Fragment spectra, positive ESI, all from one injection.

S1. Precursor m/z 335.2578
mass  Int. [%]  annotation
335.258  100  C21H35O3+ (precursor)
135.117  16  C10H15+
121.101  24  C9H13+
109.101  30  C8H13+
107.086  23  C8H11+
105.070  13  C8H9+
95.086  54  C7H11+
93.070  35  C7H9+
81.070  53  C6H9+
79.054  22  C6H7+
Result: Composition C21H35O3+; not identified further. Confidence 1.00. RT = 5.1 min

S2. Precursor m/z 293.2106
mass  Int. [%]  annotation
275.200  81  C18H27O2+ (H2O lost)
219.174  100  C15H23O+ (C3H6O2 lost)
149.096  41  C10H13O+ (C8H16O2 lost)
133.101  42  C10H13+ (C8H16O3 lost)
119.086  39  C9H11+ (C9H18O3 lost)
107.086  46  C8H11+ (C10H18O3 lost)
105.070  42  C8H9+ (C10H20O3 lost)
93.070  42  C7H9+
81.070  67  C6H9+
79.054  39  C6H7+
Result: Composition C18H29O3+; not identified further. Confidence 1.00. RT = 5.1 min

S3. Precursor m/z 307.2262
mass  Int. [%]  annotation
275.200  77  C18H27O2+ (CH4O lost)
133.101  44  C10H13+ (C9H18O3 lost)
125.096  33  C8H13O+ (C11H18O2 lost)
119.086  29  C9H11+ (C10H20O3 lost)
107.086  100  C8H11+
105.070  35  C8H9+
95.086  33  C7H11+
93.070  37  C7H9+
81.070  51  C6H9+
79.054  29  C6H7+
Result: Composition C19H31O3+; not identified further. Confidence 1.00. RT = 5.1 min

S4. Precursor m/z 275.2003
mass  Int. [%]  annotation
275.200  100  C18H27O2+ (precursor)
219.175  34  C15H23O+ (C3H4O lost)
147.117  26  C11H15+ (C7H12O2 lost)
133.101  38  C10H13+ (C8H14O2 lost)
121.101  25  C9H13+ (C9H14O2 lost)
119.086  32  C9H11+ (C9H16O2 lost)
107.086  25  C8H11+ (C10H16O2 lost)
105.070  34  C8H9+ (C10H18O2 lost)
93.070  32  C7H9+ (C11H18O2 lost)
91.054  23  C7H7+ (C11H20O2 lost)
Result: Composition C18H27O2+; not identified further. Class: Fatty Acyls. Confidence 1.00. RT = 5.1 min

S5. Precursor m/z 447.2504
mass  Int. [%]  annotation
336.261  21
335.258  72  C21H35O3+ (CH5O4P lost)
261.221  26  C18H29O+ (C4H11O6P lost)
169.026  100  C4H10O5P+
113.000  92  CH6O4P+
109.101  24  C8H13+
107.086  20  C8H11+
95.086  34  C7H11+
93.070  22  C7H9+
81.070  36  C6H9+
Result: Likely formula C22H39O7P ([M+H]+, ion C22H40O7P+). Class: Glycerophospholipids. Confidence 0.98. RT = 5.2 min.
Chance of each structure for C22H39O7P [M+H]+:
- CCC=CCC=CCC=CCCCCCCCC(=O)OCC(O)COP(=O)(O)OC (in silico), p=0.11
- CCC=CCC=CCC=CCCCCCCCC(=O)OC(CO)COP(=O)(O)OC (in silico), p=0.04
- other, p=0.85

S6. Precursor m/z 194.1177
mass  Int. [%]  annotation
194.117  100  C11H16NO2+ (precursor)
178.050  15
167.070  10
150.055  10  C8H8NO2+ (C3H8 lost)
136.047  6
135.044  55  C8H7O2+ (C3H9N lost)
131.974  5
113.964  9
107.049  4  C7H7O+ (C4H9NO lost)
95.049  9  C6H7O+ (C5H9NO lost)
Result: Composition C11H16NO2+; not identified further. Confidence 0.97. RT = 5.1 min

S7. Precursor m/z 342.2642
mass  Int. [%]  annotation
289.216  18  C19H29O2+ (2 H2O + NH3 lost)
275.200  46  C18H27O2+ (CH9NO2 lost)
203.128  100  C10H19O4+ (C9H17N lost)
153.091  24  C9H13O2+ (C10H23NO2 lost)
145.101  26  C11H13+ (C8H23NO4 lost)
135.080  29  C9H11O+
125.096  93  C8H13O+
107.086  94  C8H11+
97.101  55  C7H13+
93.070  18  C7H9+
Result: Likely formula C19H32O4 ([M+NH4]+, ion C19H36NO4+). Confidence 0.98. RT = 5.1 min

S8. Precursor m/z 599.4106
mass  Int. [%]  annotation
599.410  100  C40H55O4+ (precursor)
507.346  69  C33H47O4+ (C7H8 lost)
233.154  59  C15H21O2+
221.153  80  C14H21O2+
165.091  51  C10H13O2+
145.101  56  C11H13+
133.101  53  C10H13+
121.101  75  C9H13+
119.086  62  C9H11+
107.085  58  C8H11+
Result: Composition C40H55O4+; not identified further. Class: Prenol lipids. Confidence 0.99. RT = 5.1 min

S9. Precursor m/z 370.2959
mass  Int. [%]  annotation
137.096  52  C9H13O+
125.096  65  C8H13O+
124.087  70
119.087  45
109.101  58  C8H13+
107.086  62  C8H11+
97.101  53  C7H13+
95.086  45  C7H11+
93.070  62  C7H9+
81.070  100  C6H9+
Result: Composition C21H40NO4+; not identified further. Confidence 0.93. RT = 5.1 min

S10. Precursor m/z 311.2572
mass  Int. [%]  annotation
311.257  100  C19H35O3+ (precursor)
135.117  9  C10H15+ (C9H20O3 lost)
121.101  12  C9H13+ (C10H22O3 lost)
111.117  16  C8H15+
107.086  8  C8H11+
97.101  58  C7H13+
95.086  11  C7H11+
85.101  10  C6H13+
83.086  60  C6H11+
81.070  13  C6H9+
Result: Composition C19H35O3+; not identified further. Class: Glycerolipids. Confidence 1.00. RT = 5.1 min

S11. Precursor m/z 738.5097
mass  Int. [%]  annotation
597.486  13
337.273  40  C21H37O3+
335.258  30  C21H35O3+
307.282  20
306.278  84  C20H36NO+
305.266  29
304.263  100  C20H34NO+
95.086  19  C7H11+
93.070  10  C7H9+
81.070  20  C6H9+
Result: Likely formula C41H72NO8P ([M+H]+, ion C41H73NO8P+). Class: Glycerophospholipids. Confidence 0.96. RT = 5.1 min.
Chance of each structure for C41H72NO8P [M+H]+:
- CCC=CCC=CCC=CCCCCCCCC(=O)OCC(O)COP(=O)(O)OCCNC(=O)CCCCCCCC=CCC=CCCCCC, p=0.30
- other, p=0.70

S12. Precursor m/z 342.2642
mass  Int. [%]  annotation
275.200  100  C18H27O2+ (CH9NO2 lost)
147.117  42  C11H15+ (C8H21NO4 lost)
135.117  47  C10H15+
133.101  52  C10H13+
119.086  50  C9H11+
107.086  38  C8H11+
105.070  40  C8H9+
95.086  46  C7H11+
93.070  45  C7H9+
81.070  74  C6H9+
Result: Likely formula C19H32O4 ([M+NH4]+, ion C19H36NO4+). Confidence 0.99. RT = 5.2 min

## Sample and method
Sample origin: Zea mays with Bacillus subtilis
Instrument: Q-Exactive
Preparation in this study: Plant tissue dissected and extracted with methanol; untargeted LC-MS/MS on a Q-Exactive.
Extract: methanol
Material: corn plant tissue
Treatment: Bacillus subtilis inoculation
Study: Corn-Bacillus Interaction V
MassIVE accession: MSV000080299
